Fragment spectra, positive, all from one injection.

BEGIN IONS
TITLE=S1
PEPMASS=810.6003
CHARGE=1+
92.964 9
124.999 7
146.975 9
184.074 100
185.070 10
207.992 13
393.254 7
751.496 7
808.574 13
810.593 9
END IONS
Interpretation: Fragments are those of a phosphatidylcholine. Mass fits PC 38:4, C46H84NO8P, as [M+H]+. Elutes at 7.2 min.
Assigned peaks: 124.999 C2H6O4P+ | 810.593 C46H85NO8P+ precursor

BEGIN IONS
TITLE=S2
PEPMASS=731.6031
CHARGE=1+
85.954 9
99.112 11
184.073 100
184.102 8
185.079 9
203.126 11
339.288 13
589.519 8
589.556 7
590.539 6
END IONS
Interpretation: SM 36:1;O2, C41H83N2O6P, [M+H]+; sphingomyelin by its class-specific fragments. Only the total of carbons and double bonds is known. Elutes at 7.4 min.
Assigned peaks: 339.288 C21H39O3+

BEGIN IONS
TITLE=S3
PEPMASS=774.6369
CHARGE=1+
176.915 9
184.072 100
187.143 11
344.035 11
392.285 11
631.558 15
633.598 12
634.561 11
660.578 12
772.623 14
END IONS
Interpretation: Lipid: PC O-36:1 (C44H88NO7P, [M+H]+). Only the total of carbons and double bonds is known. Elutes at 7.4 min.
Assigned peaks: 633.598 C38H82O4P+

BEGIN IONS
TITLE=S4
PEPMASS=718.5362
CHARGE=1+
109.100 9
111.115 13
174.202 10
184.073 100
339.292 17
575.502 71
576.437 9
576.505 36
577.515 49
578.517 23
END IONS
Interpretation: Ion formula C39H77NO8P+; adduct and structure open. Class: Glycerophospholipids. Elutes at 8.1 min.
Assigned peaks: 109.100 C8H13+ | 575.502 C37H67O4+ | 576.437 C31H63NO6P+ | 576.505 C33H71NO4P+ | 577.515 C37H69O4+

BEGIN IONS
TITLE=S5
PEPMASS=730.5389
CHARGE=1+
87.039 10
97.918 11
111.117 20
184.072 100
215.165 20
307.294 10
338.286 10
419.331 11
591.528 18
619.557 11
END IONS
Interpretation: phosphatidylcholine; PC 32:2; C40H76NO8P; [M+H]+. Elutes at 10.7 min.
Assigned peaks: 111.117 C8H15+

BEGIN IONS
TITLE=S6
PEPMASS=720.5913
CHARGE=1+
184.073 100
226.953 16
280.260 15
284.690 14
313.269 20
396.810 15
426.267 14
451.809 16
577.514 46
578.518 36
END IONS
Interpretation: ether phosphatidylcholine; PC O-32:0; C40H82NO7P; [M+H]+. Elutes at 13.4 min.
Assigned peaks: 280.260 C18H34NO+ | 577.514 C37H69O4+

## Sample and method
MS platform: maXis
Preparation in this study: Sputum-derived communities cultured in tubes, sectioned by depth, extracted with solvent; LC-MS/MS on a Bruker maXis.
Run type: standard
Project: 3D WinCF Tubes
Keywords: cystic fibrosis
Repository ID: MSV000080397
